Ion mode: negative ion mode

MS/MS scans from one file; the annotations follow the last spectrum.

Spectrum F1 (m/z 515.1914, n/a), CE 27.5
59.0138[14%] [C2H3O2-],93.0346[12%] [C6H5O-],134.0374[34%] [C8H6O2-•],135.0452[21%] [C8H7O2-],136.0165[41%] [C7H4O3-•],149.0244[22%] [C8H5O3-],149.0606[17%] [C9H9O2-],150.0321[69%] [C8H6O3-•],151.0400[50%] [C8H7O3-],161.0243[11%] [C9H5O3-],165.0556[62%] [C9H9O3-],191.0560[23%] [C7H11O6-],195.0659[35%] [C10H11O4-],213.0554[13%] [C13H9O3-],241.0503[57%] [C14H9O4-],256.0740[37%] [C15H12O4-•],271.0973[100%] [C16H15O4-],285.0771[12%] [C16H13O5-],299.0919[20%],319.1182[14%],467.1708[62%] [C26H27O8- (loss of CH4O2)],515.1911[18%] [C27H31O10- precursor]
Spectrum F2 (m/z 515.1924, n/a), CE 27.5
59.0138[26%] [C2H3O2-],65.0032[8%] [C4HO-],71.0138[12%] [C3H3O2-],89.0244[11%] [C3H5O3-],93.0348[9%] [C6H5O-],101.0245[8%] [C4H5O3-],107.0138[15%],125.0247[7%] [C6H5O3-],135.0453[100%] [C8H7O2-],139.1130[12%] [C9H15O-],151.0037[94%],173.0456[19%] [C7H9O5-],179.0350[21%] [C9H7O4-],183.1023[12%] [C10H15O3-],191.0560[20%] [C7H11O6-],287.0562[82%] [C15H11O6-],325.1428[9%],335.2229[7%],343.1552[14%] [C20H23O5- (loss of C7H8O5)],353.0874[18%] [C16H17O9- (loss of C11H14O)],387.1444[7%],497.2545[8%]
Spectrum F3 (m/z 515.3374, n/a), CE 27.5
69.0358[2%],111.0831[2%],125.8745[2%],153.1299[2%],167.1075[3%],179.1455[2%],181.1248[2%],195.1387[5%] [C12H19O2-],197.1186[3%],205.1226[4%],207.1407[2%],223.1338[37%] [C13H19O3-],247.2065[6%] [C17H27O-],273.1870[3%],291.1965[37%] [C18H27O3-],309.2070[100%] [C18H29O4-],310.2110[4%],455.3528[17%],457.3560[3%],497.3273[10%] [C31H45O5- (loss of H2O)]
Spectrum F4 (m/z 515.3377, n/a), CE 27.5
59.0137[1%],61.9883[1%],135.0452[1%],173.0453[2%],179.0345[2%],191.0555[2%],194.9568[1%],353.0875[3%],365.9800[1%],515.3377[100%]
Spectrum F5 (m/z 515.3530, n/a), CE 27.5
69.9982[3%],163.1129[38%] [C11H15O-],176.1205[3%],177.1285[5%] [C12H17O-],208.1102[2%],282.1630[5%],283.1704[9%] [C19H23O2-],339.2327[100%] [C23H31O2- (loss of C12H16O)],340.2354[4%],351.2321[6%],515.3531[54%] [C35H47O3- precursor]
Spectrum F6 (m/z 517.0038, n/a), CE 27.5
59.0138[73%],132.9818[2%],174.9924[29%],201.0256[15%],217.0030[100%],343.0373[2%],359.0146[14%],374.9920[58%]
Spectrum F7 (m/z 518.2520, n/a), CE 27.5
61.9883[4%],78.9590[47%] [O3P-],96.9696[6%] [H2O4P-],152.9959[100%] [C3H6O5P-],171.0062[4%] [C3H8O6P-],431.2201[21%] [C21H36O7P- (loss of C3H5NO2)],518.2530[5%] [C24H41NO9P- precursor]
Spectrum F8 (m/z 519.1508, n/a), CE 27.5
59.0138[5%] [C2H3O2-],69.0346[5%] [C4H5O-],71.0139[3%],81.0346[10%] [C5H5O-],101.0244[3%],125.0245[12%] [C6H5O3-],133.0296[29%] [C8H5O2-],135.0453[15%] [C8H7O2-],161.0245[100%] [C9H5O3-],177.0558[2%],179.0349[11%] [C9H7O4-],183.1027[6%] [C10H15O3-],221.0459[3%],323.0767[11%],357.1559[6%],393.1192[17%] [C19H21O9- (loss of C6H6O3)],519.1513[64%] [C25H27O12- precursor]
Spectrum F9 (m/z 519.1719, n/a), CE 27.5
59.0138[100%] [C2H3O2-],68.9982[7%] [C3HO2-],69.0346[6%] [C4H5O-],71.0138[57%] [C3H3O2-],73.0295[15%] [C3H5O2-],85.0295[14%] [C4H5O2-],89.0244[59%] [C3H5O3-],95.0138[9%] [C5H3O2-],99.0089[8%] [C4H3O3-],101.0245[50%] [C4H5O3-],113.0246[18%] [C5H5O3-],119.0350[14%] [C4H7O4-],131.0350[9%] [C5H7O4-],149.0456[16%] [C5H9O5-],153.0558[7%] [C8H9O3-],155.0351[22%] [C7H7O4-],161.0455[7%] [C6H9O5-],179.0561[7%] [C6H11O6-],191.0562[15%] [C7H11O6-],225.1499[5%] [C13H21O3-],387.2027[15%] [C19H31O8- (loss of C3O6)],519.1722[8%] [C22H31O14- precursor]
Spectrum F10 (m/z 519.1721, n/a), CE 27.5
59.0138[100%] [C2H3O2-],71.0138[75%] [C3H3O2-],73.0295[20%] [C3H5O2-],85.0295[21%] [C4H5O2-],89.0244[70%] [C3H5O3-],97.0295[9%] [C5H5O2-],99.0089[10%] [C4H3O3-],101.0245[45%] [C4H5O3-],113.0245[17%] [C5H5O3-],119.0350[9%] [C4H7O4-],125.0245[21%] [C6H5O3-],131.0351[19%] [C5H7O4-],138.0686[16%] [C8H10O2-•],149.0456[19%] [C5H9O5-],151.0401[25%] [C8H7O3-],153.0921[48%] [C9H13O2-],161.0456[10%] [C6H9O5-],173.0453[10%] [C7H9O5-],191.0561[14%] [C7H11O6-],225.1496[48%] [C13H21O3-],293.0879[10%] [C11H17O9-],387.2021[16%] [C19H31O8- (loss of C3O6)]
Spectrum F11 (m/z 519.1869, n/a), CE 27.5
59.0138[69%] [C2H3O2-],71.0138[63%] [C3H3O2-],73.0295[18%] [C3H5O2-],85.0295[25%] [C4H5O2-],89.0245[43%] [C3H5O3-],101.0245[42%] [C4H5O3-],113.0245[17%] [C5H5O3-],131.0350[16%] [C5H7O4-],133.0298[14%] [C8H5O2-],135.0453[25%] [C8H7O2-],136.0166[72%] [C7H4O3-•],149.0455[9%] [C5H9O5-],151.0401[100%] [C8H7O3-],161.0244[46%] [C9H5O3-],173.0453[9%] [C7H9O5-],179.0351[18%] [C9H7O4-],191.0560[19%] [C7H11O6-],221.0455[9%] [C11H9O5-],251.0557[10%] [C12H11O6-],281.0673[15%] [C13H13O7-],357.1343[96%] [C20H21O6- (loss of C6H10O5)],387.2027[25%]
Spectrum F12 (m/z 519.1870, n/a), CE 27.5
59.0138[3%],67.0188[4%],69.0346[3%],71.0138[4%],93.0346[22%] [C6H5O-],111.0452[5%] [C6H7O2-],137.0244[5%] [C7H5O3-],139.1128[2%],155.0350[5%] [C7H7O4-],161.0244[4%],173.0455[100%] [C7H9O5-],183.1027[9%] [C10H15O3-],209.1182[2%],357.1554[54%] [C17H25O8- (loss of C9H6O3)],358.1594[2%]
Spectrum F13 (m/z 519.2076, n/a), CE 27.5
59.0138[78%] [C2H3O2-],61.9883[13%],71.0138[41%] [C3H3O2-],73.0295[8%] [C3H5O2-],85.0296[11%] [C4H5O2-],89.0245[47%] [C3H5O3-],93.0345[8%] [C6H5O-],99.0088[8%] [C4H3O3-],101.0244[31%] [C4H5O3-],113.0244[14%] [C5H5O3-],116.9287[26%],119.0350[12%] [C4H7O4-],125.0245[11%] [C6H5O3-],135.0453[16%] [C8H7O2-],149.0455[13%] [C5H9O5-],155.0350[8%] [C7H7O4-],161.0245[13%] [C9H5O3-],165.0921[13%] [C10H13O2-],173.0455[25%] [C7H9O5-],191.0562[12%] [C7H11O6-],345.1553[100%] [C16H25O8- (loss of C7H10O5)],519.2086[59%] [C23H35O13- precursor]
Spectrum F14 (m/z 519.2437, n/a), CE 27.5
59.0138[100%] [C2H3O2-],71.0138[83%] [C3H3O2-],73.0295[22%] [C3H5O2-],85.0295[19%] [C4H5O2-],89.0245[90%] [C3H5O3-],99.0088[16%] [C4H3O3-],101.0245[50%] [C4H5O3-],113.0245[19%] [C5H5O3-],119.0351[8%] [C4H7O4-],123.0817[24%],125.0245[19%] [C6H5O3-],131.0351[26%] [C5H7O4-],149.0456[45%] [C5H9O5-],161.0456[12%] [C6H9O5-],163.1129[23%],189.1285[26%],191.0561[19%] [C7H11O6-],207.1390[25%],233.0666[10%] [C9H13O7-],293.0879[14%] [C11H17O9-],387.2021[11%],519.2454[82%] [C24H39O12- precursor]
Spectrum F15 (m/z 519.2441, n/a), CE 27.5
59.0138[45%] [C2H3O2-],71.0138[37%] [C3H3O2-],73.0295[14%] [C3H5O2-],83.0139[5%] [C4H3O2-],85.0295[15%] [C4H5O2-],87.0088[3%] [C3H3O3-],89.0245[34%] [C3H5O3-],95.0138[5%] [C5H3O2-],97.0295[2%] [C5H5O2-],99.0088[10%] [C4H3O3-],101.0244[33%] [C4H5O3-],113.0245[15%] [C5H5O3-],119.0351[6%] [C4H7O4-],125.0246[4%] [C6H5O3-],131.0351[6%] [C5H7O4-],149.0455[14%] [C5H9O5-],155.0351[14%] [C7H7O4-],161.0458[7%] [C6H9O5-],191.0563[8%] [C7H11O6-],225.1497[5%] [C13H21O3-],387.2024[25%] [C19H31O8- (loss of C5H8O4)],519.2443[100%] [C24H39O12- precursor]
Spectrum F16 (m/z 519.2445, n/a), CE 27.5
59.0138[49%] [C2H3O2-],71.0138[46%] [C3H3O2-],73.0295[16%] [C3H5O2-],85.0296[12%] [C4H5O2-],89.0245[43%] [C3H5O3-],99.0088[11%] [C4H3O3-],101.0244[27%] [C4H5O3-],113.0245[13%] [C5H5O3-],123.0817[16%] [C8H11O-],125.0245[12%] [C6H5O3-],131.0351[7%] [C5H7O4-],137.0973[7%] [C9H13O-],149.0455[13%] [C5H9O5-],161.0456[13%] [C6H9O5-],163.1129[16%] [C11H15O-],189.1285[25%] [C13H17O-],191.0561[6%] [C7H11O6-],207.1389[21%] [C13H19O2-],233.0665[13%] [C9H13O7-],293.0880[11%] [C11H17O9-],387.2025[9%] [C19H31O8- (loss of C5H8O4)],519.2444[100%] [C24H39O12- precursor]
Spectrum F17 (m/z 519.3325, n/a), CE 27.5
97.0296[5%] [C5H5O2-],99.0088[15%] [C4H3O3-],110.0372[3%],125.0972[4%] [C8H13O-],163.1128[7%] [C11H15O-],181.1234[17%] [C11H17O2-],199.1339[7%] [C11H19O3-],207.1026[41%] [C12H15O3-],225.1132[61%] [C12H17O4-],243.1236[100%] [C12H19O5-],293.2122[21%] [C18H29O3-],519.3325[52%] [C30H47O7- precursor]
Spectrum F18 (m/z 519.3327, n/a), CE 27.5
78.9589[6%],125.0970[5%] [C8H13O-],137.0972[5%] [C9H13O-],152.9958[8%],153.0921[6%] [C9H13O2-],163.1128[11%] [C11H15O-],171.1029[11%] [C9H15O3-],183.1389[8%] [C11H19O2-],185.1185[11%] [C10H17O3-],191.1445[8%] [C13H19O-],209.1183[72%] [C12H17O3-],211.1339[68%] [C12H19O3-],225.1131[5%] [C12H17O4-],227.1289[18%] [C12H19O4-],245.1907[23%] [C17H25O-],289.1809[99%] [C18H25O3-],291.1966[20%] [C18H27O3-],307.1915[100%] [C18H27O4-],309.2071[26%] [C18H29O4-],325.2020[29%] [C18H29O5- (loss of C12H18O2)],501.3240[10%] [C30H45O6- (loss of H2O)],519.3312[6%] [C30H47O7- precursor]
Spectrum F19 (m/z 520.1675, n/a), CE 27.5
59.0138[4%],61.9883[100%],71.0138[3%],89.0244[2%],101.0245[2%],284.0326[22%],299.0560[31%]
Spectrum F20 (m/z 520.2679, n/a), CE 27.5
78.9590[44%] [O3P-],96.9697[5%] [H2O4P-],152.9959[100%] [C3H6O5P-],171.0067[5%] [C3H8O6P-],433.2358[23%] [C21H38O7P- (loss of C3H5NO2)],520.2678[7%] [C24H43NO9P- precursor]
Spectrum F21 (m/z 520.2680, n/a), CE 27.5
78.9590[43%] [O3P-],96.9696[6%] [H2O4P-],152.9958[100%] [C3H6O5P-],171.0065[3%],433.2357[25%] [C21H38O7P- (loss of C3H5NO2)],520.2676[6%] [C24H43NO9P- precursor]
Spectrum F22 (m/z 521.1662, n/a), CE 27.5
59.0138[76%] [C2H3O2-],71.0138[63%] [C3H3O2-],73.0295[19%] [C3H5O2-],85.0295[22%] [C4H5O2-],89.0245[47%] [C3H5O3-],99.0089[13%] [C4H3O3-],101.0245[46%] [C4H5O3-],113.0245[22%] [C5H5O3-],117.0348[15%] [C8H5O-],133.0296[34%] [C8H5O2-],134.0376[25%] [C8H6O2-•],135.0454[29%] [C8H7O2-],145.0296[66%] [C9H5O2-],149.0607[23%] [C9H9O2-],150.0324[20%] [C8H6O3-•],161.0245[100%] [C9H5O3-],165.0557[26%] [C9H9O3-],179.0349[17%] [C9H7O4-],307.0823[38%] [C15H15O7-],323.0768[34%],389.2182[33%],521.1663[87%] [C25H29O12- precursor]
Spectrum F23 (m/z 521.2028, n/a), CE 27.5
59.0138[7%] [C2H3O2-],67.0189[4%],71.0138[8%] [C3H3O2-],89.0244[4%] [C3H5O3-],93.0346[21%] [C6H5O-],111.0451[5%] [C6H7O2-],121.0295[3%],125.0247[2%],137.0244[4%] [C7H5O3-],155.0350[5%] [C7H7O4-],173.0455[100%] [C7H9O5-],185.1182[25%] [C10H17O3-],359.1709[62%] [C17H27O8- (loss of C9H6O3)],360.1753[2%]
Spectrum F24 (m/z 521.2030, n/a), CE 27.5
59.0138[100%] [C2H3O2-],71.0138[54%] [C3H3O2-],73.0295[7%] [C3H5O2-],85.0294[7%] [C4H5O2-],89.0244[80%] [C3H5O3-],99.0087[9%],101.0244[34%] [C4H5O3-],113.0245[18%] [C5H5O3-],119.0351[25%] [C4H7O4-],131.0350[9%] [C5H7O4-],135.0453[17%] [C8H7O2-],143.0349[6%] [C6H7O4-],149.0456[22%] [C5H9O5-],160.0532[5%],161.0243[7%],161.0452[5%],179.0344[7%],179.0556[11%],189.0561[5%] [C11H9O3-],190.0634[5%],191.0566[5%] [C7H11O6-],341.1393[16%]
Spectrum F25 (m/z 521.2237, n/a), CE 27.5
55.0186[3%],57.0344[2%],59.0138[33%] [C2H3O2-],71.0138[26%] [C3H3O2-],73.0295[13%] [C3H5O2-],83.0136[8%] [C4H3O2-],85.0295[20%] [C4H5O2-],87.0088[3%],89.0245[4%] [C3H5O3-],93.0345[9%] [C6H5O-],95.0136[3%],101.0244[33%] [C4H5O3-],111.0450[5%] [C6H7O2-],113.0243[14%] [C5H5O3-],155.0349[8%] [C7H7O4-],161.0237[3%],161.0451[3%],173.0457[24%] [C7H9O5-],185.1185[3%],347.1711[100%] [C16H27O8- (loss of C7H10O5)],348.1760[4%],521.2230[73%] [C23H37O13- precursor]

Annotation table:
F1 (515.1914): C27H31O10-; most likely C27H32O10 as [M-H]-. No structure assigned.
Candidates for C27H32O10 [M-H]-, with the chance of each: COc1cc(C(O)C(CO)Oc2ccc(C(O)C(CO)c3ccc(O)c(OC)c3)cc2OC)ccc1O, p=43% | COc1cc(C(O)C(CO)Oc2ccc(C(O)C(CO)Oc3ccccc3OC)cc2OC)ccc1O, p=4% | other, p=53%
F2 (515.1924): C27H31O10-; most likely C27H32O10 as [M-H]-. No structure assigned.
F3 (515.3374): The ion is C31H47O6-.
F4 (515.3377): Unassigned.
F5 (515.3530): C35H47O3-; most likely C35H48O3 as [M-H]-. No structure assigned.
F6 (517.0038): Unknown.
F7 (518.2520): [M-H]- of LPS 18:3, C24H42NO9P.
F8 (519.1508): C25H27O12-; most likely C25H28O12 as [M-H]-. No structure assigned.
Candidates for C25H28O12 [M-H]-, with the chance of each: C=CC1C(OC2OC(COC(=O)C=Cc3ccc(O)c(O)c3)C(O)C(O)C2O)OC=C2C(=O)OCCC21 (in silico), p=13% | C=CC1C(OC2OC(CO)C(OC(=O)C=Cc3ccc(O)c(O)c3)C(O)C2O)OC=C2C(=O)OCCC21 (in silico), p=6% | other, p=81%
F9 (519.1719): The ion is best explained as C22H31O14-.
F10 (519.1721): Precursor ion composition C22H31O14-; no structure assigned.
F11 (519.1869): C26H31O11-; most likely C26H32O11 as [M-H]-. No structure assigned.
F12 (519.1870): C26H31O11-; most likely C26H32O11 as [M-H]-. No structure assigned. Likely class: Organooxygen compounds.
F13 (519.2076): The ion is C23H35O13-.
F14 (519.2437): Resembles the [M+HCOO]- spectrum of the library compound (CC(C)=CCCC(C)=CCOC1OC(COC2OCC(O)(CO)C2O)C(O)C(O)C1O, m/z 493.2291); the precursor differs by +C2H2. 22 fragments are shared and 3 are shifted. Likely C23H38O10, observed as [M+HCOO]-. The link is tentative.
F15 (519.2441): The ion is C24H39O12-.
F16 (519.2445): The ion is C24H39O12-.
F17 (519.3325): Ion formula probably C30H47O7-.
F18 (519.3327): C30H47O7- fits the precursor and fragments; [M-H]- of C30H48O7. Structure not assigned.
F19 (520.1675): No annotation.
F20 (520.2679): C24H43NO9P-; most likely C24H44NO9P as [M-H]-. No structure assigned.
F21 (520.2680): C24H43NO9P-; most likely C24H44NO9P as [M-H]-. No structure assigned.
F22 (521.1662): C25H29O12-; most likely C25H30O12 as [M-H]-. No structure assigned.
F23 (521.2028): Ion formula probably C26H33O11-.
F24 (521.2030): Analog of 2-(4-Methoxyphenyl)ethyl 6-O-alpha-L-arabinopyranosyl-beta-D-glucopyranoside (COc1ccc(CCOC2OC(COC3OCC(O)C(O)C3O)C(O)C(O)C2O)cc1); mass difference +76.0313, +C6H4. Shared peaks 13, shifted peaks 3. Likely C26H34O11, observed as [M-H]-. The scaffold is a hypothesis.
F25 (521.2237): The ion is C23H37O13-.
